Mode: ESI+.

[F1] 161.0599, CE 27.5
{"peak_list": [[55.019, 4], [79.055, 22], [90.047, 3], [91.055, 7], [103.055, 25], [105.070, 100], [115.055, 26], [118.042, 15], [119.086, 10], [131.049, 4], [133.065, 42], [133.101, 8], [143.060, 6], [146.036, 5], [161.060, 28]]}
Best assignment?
The ion is C10H9O2+.
Ranked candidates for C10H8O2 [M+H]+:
Viburtinal, Cc1cocc2c(C=O)ccc1-2, p=9%
3-methyl-1-benzofuran-7-carbaldehyde, Cc1coc2c(C=O)cccc12, p=4%
something else, p=87%

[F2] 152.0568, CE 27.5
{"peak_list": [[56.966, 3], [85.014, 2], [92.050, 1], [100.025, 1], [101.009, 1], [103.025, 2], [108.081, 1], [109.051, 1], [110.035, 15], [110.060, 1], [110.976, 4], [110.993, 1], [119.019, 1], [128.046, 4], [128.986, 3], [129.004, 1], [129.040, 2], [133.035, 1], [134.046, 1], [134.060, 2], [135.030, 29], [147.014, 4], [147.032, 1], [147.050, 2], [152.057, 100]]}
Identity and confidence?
Fragment formulas: 135.030 C5H3N4O+, 134.046 C5H4N5+, 110.035 C4H4N3O+, 109.051 C4H5N4+. The ion is C5H6N5O+. Class: Imidazopyrimidines.

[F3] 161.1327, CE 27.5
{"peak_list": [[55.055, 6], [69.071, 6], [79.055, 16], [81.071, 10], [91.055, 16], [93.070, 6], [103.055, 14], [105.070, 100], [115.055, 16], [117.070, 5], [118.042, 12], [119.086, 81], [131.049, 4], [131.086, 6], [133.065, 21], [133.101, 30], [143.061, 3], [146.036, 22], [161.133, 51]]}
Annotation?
Peaks explained: 133.101 C10H13+, 119.086 C9H11+, 105.070 C8H9+. The ion is C12H17+.
Ranked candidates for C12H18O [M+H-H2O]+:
1-ethenyl-2-methyl-5-prop-1-en-2-ylcyclohex-2-en-1-ol, C=CC1(O)CC(C(=C)C)CC=C1C, p=13%
CC1(C)C2CC=C(C3(O)CC3)C1C2, p=7%
3-(6,6-dimethyl-2-bicyclo[3.1.1]hept-2-enyl)prop-2-en-1-ol, CC1(C)C2CC=C(C=CCO)C1C2, p=4%
4,7-dimethyl-2,3,4,4a,5,6-hexahydronaphthalen-2-ol, CC1=CC2=CC(O)CC(C)C2CC1, p=3%
something else, p=73%

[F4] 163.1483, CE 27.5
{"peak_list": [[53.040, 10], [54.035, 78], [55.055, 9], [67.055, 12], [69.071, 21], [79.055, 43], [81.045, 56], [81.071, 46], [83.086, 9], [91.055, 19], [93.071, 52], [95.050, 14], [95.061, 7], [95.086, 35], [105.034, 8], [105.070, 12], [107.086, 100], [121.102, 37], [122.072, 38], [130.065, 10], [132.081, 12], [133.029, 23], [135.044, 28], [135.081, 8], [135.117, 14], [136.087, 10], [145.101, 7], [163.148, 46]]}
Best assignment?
Fragment formulas: 107.086 C8H11+, 93.071 C7H9+, 81.071 C6H9+. The ion is C12H19+.

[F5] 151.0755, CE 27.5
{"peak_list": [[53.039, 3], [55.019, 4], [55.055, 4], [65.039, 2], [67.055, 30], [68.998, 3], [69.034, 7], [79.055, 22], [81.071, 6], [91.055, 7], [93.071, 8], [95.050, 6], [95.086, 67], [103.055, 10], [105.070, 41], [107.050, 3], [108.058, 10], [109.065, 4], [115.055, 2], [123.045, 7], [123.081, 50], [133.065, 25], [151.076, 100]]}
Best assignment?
Fragments: 123.081 C8H11O+, 105.070 C8H9+, 95.086 C7H11+. The ion is C9H11O2+.
Ranked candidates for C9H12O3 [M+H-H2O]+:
4-(cyclopenten-1-yl)-4-oxobutanoic acid, O=C(O)CCC(=O)C1=CCCC1, p=12%
3-(4-oxocyclohex-2-en-1-yl)propanoic acid, O=C(O)CCC1C=CC(=O)CC1, p=8%
something else, p=80%

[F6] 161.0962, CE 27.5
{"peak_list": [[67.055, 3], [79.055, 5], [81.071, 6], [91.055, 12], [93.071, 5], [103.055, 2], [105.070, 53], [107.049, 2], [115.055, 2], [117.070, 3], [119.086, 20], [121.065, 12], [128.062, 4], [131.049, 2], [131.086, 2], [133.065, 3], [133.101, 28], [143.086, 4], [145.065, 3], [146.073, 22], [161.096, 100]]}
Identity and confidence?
Fragments: 133.101 C10H13+, 121.065 C8H9O+, 119.086 C9H11+, 105.070 C8H9+, 91.055 C7H7+, 81.071 C6H9+. The ion is C11H13O+.

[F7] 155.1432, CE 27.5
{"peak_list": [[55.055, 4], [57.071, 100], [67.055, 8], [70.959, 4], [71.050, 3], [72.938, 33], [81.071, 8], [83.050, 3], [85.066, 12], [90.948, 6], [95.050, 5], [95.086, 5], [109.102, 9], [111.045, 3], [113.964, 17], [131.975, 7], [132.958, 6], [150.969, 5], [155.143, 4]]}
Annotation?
Peaks explained: 109.102 C8H13+, 85.066 C5H9O+, 67.055 C5H7+, 57.071 C4H9+. C10H19O+; most likely C10H18O as [M+H]+. No structure assigned.

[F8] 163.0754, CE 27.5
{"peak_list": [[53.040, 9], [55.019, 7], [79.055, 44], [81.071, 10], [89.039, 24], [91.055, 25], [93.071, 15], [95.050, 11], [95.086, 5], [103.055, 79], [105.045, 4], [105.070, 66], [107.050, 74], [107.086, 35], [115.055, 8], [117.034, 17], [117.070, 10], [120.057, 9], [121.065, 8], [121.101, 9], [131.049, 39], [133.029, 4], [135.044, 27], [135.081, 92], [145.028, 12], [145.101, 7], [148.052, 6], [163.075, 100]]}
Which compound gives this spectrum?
Assigned ions: 135.081 C9H11O+, 107.050 C7H7O+, 105.070 C8H9+, 103.055 C8H7+. The ion is C10H11O2+.

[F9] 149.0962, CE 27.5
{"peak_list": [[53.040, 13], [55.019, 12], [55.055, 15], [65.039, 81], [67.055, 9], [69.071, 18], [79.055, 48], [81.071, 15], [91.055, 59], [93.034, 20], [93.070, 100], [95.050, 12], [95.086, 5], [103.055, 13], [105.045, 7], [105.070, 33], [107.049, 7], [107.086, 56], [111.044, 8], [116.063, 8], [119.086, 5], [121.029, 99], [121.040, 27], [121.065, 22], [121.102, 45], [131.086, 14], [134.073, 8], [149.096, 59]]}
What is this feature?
Assigned ions: 93.070 C7H9+, 91.055 C7H7+, 65.039 C5H5+. The ion is C10H13O+.

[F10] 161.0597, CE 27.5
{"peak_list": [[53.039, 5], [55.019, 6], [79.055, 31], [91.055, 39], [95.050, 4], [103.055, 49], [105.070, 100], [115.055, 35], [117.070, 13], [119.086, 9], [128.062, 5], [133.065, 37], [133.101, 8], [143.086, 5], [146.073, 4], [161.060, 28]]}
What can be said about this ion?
Assigned ions: 105.070 C8H9+, 103.055 C8H7+. The ion is C10H9O2+.

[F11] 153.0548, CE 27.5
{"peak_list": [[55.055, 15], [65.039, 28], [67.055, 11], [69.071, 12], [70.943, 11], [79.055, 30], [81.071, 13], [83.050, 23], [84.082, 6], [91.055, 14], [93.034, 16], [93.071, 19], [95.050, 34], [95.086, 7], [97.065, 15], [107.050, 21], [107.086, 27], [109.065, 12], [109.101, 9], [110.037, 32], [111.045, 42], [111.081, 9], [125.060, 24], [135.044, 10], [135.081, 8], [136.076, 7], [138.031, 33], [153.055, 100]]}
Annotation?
Assigned ions: 111.045 C6H7O2+, 95.050 C6H7O+, 79.055 C6H7+. Level 4: C8H9O3+.

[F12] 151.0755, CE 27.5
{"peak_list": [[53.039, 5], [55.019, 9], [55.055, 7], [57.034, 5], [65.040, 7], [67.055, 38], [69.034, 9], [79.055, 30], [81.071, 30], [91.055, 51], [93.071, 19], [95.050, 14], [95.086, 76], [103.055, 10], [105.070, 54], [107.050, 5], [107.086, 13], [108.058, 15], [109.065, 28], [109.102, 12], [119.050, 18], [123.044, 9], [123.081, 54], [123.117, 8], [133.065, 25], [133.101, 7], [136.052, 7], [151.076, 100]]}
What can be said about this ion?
Assigned ions: 123.081 C8H11O+, 95.086 C7H11+. The ion is C9H11O2+.

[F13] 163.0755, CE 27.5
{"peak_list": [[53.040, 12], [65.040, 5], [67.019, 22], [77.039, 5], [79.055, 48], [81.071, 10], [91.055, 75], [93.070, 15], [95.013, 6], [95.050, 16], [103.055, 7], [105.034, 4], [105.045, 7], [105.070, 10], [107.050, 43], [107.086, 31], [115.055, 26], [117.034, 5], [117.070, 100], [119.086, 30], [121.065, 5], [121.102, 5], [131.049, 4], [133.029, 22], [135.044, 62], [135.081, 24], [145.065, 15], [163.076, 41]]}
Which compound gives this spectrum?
Main product ions: 135.044 C8H7O2+, 117.070 C9H9+, 91.055 C7H7+. The ion is C10H11O2+.

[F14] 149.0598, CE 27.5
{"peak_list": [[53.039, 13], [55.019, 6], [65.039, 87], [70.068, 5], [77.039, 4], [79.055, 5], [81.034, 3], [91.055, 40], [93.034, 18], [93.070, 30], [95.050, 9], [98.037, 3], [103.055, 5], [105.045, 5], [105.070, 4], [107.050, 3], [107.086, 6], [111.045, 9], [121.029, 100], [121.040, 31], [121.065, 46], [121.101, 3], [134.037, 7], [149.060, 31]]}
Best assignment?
Fragments: 121.065 C8H9O+, 121.029 C7H5O2+, 93.070 C7H9+, 93.034 C6H5O+, 91.055 C7H7+, 65.039 C5H5+. The ion is C9H9O2+.

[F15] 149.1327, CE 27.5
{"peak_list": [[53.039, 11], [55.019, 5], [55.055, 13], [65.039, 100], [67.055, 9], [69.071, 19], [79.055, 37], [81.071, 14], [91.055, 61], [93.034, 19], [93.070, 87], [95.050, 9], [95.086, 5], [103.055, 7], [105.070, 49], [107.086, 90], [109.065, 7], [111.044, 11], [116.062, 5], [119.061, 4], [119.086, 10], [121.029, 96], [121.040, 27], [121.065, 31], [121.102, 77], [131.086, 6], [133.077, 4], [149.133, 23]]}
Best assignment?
Assigned ions: 107.086 C8H11+, 65.039 C5H5+. The ion is C11H17+.

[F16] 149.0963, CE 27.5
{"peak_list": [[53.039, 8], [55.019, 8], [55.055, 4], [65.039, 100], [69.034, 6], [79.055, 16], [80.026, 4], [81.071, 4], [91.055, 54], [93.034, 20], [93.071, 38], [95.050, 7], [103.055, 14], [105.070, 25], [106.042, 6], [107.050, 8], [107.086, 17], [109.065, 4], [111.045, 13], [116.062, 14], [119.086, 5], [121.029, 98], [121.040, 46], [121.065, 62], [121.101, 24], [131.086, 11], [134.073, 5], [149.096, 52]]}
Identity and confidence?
Peaks explained: 121.065 C8H9O+, 93.071 C7H9+, 91.055 C7H7+, 65.039 C5H5+. The ion is C10H13O+.

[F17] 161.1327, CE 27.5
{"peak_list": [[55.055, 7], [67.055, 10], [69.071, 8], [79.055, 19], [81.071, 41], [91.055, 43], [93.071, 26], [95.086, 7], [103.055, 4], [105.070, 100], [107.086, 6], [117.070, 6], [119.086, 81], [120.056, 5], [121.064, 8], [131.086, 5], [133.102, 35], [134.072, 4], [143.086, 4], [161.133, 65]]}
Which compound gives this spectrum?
Assigned ions: 133.102 C10H13+, 119.086 C9H11+, 105.070 C8H9+, 93.071 C7H9+, 91.055 C7H7+, 81.071 C6H9+. The ion is C12H17+.

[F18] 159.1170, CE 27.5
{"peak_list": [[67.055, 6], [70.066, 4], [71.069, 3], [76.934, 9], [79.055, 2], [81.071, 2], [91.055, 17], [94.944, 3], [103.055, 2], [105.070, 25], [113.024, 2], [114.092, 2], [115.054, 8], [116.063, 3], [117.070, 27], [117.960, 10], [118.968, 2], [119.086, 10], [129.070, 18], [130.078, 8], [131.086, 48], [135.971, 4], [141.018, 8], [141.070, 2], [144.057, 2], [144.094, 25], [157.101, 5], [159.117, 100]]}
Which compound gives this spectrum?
Fragment formulas: 131.086 C10H11+, 117.070 C9H9+. The ion is C12H15+.

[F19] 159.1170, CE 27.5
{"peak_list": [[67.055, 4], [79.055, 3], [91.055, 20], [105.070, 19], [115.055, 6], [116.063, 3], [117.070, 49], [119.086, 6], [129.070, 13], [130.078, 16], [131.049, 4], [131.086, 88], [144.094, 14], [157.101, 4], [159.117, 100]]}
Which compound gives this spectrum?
Fragments: 131.086 C10H11+, 117.070 C9H9+, 91.055 C7H7+. The ion is C12H15+.

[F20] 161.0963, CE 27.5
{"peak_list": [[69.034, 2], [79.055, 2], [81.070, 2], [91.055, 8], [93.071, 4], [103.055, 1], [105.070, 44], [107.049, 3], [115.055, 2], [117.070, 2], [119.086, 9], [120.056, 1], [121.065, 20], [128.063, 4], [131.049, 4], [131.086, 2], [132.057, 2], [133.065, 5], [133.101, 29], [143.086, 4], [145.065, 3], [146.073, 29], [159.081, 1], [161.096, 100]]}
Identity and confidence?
Peaks explained: 133.101 C10H13+, 133.065 C9H9O+, 121.065 C8H9O+, 119.086 C9H11+, 105.070 C8H9+, 91.055 C7H7+. The ion is C11H13O+.
Ranked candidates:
2,8-dimethyl-3,4-dihydro-2H-chromen-4-ol, Cc1cccc2c1OC(C)CC2O as [M+H-H2O]+, p=4%
2,6-dimethyl-2H-chromene, Cc1ccc2c(c1)C=CC(C)O2 as [M+H]+, p=3%
2,7-dimethyl-2H-chromene, Cc1ccc2c(c1)OC(C)C=C2 as [M+H]+, p=3%
Cc1ccc2c(c1)C(O)C(C)CO2 as [M+H-H2O]+ (in silico), p=3%
something else, p=87%

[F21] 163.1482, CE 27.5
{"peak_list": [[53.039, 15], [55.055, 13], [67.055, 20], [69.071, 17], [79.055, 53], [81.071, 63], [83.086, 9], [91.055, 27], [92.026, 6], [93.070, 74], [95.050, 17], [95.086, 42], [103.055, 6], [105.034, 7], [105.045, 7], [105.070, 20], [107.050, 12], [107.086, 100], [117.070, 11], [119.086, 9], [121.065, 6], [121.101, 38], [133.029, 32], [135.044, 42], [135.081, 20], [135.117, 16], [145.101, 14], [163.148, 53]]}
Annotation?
Peaks explained: 107.086 C8H11+, 93.070 C7H9+, 81.071 C6H9+. The ion is C12H19+.

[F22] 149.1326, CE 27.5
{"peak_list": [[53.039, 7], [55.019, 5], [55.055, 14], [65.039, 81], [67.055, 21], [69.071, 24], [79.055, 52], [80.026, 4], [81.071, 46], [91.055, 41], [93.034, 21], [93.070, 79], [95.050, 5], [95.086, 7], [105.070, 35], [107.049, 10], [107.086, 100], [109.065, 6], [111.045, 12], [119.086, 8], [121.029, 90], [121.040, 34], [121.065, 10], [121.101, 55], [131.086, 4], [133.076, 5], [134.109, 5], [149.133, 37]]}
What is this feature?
Main product ions: 121.101 C9H13+, 107.086 C8H11+, 93.070 C7H9+, 81.071 C6H9+, 79.055 C6H7+, 65.039 C5H5+. The ion is C11H17+.

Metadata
Source given for the study: Helianthus annuus
Acquired on: Q Exactive
Study: Reference metabolome of Helianthus annuus, several tissues, redundant spectra removed
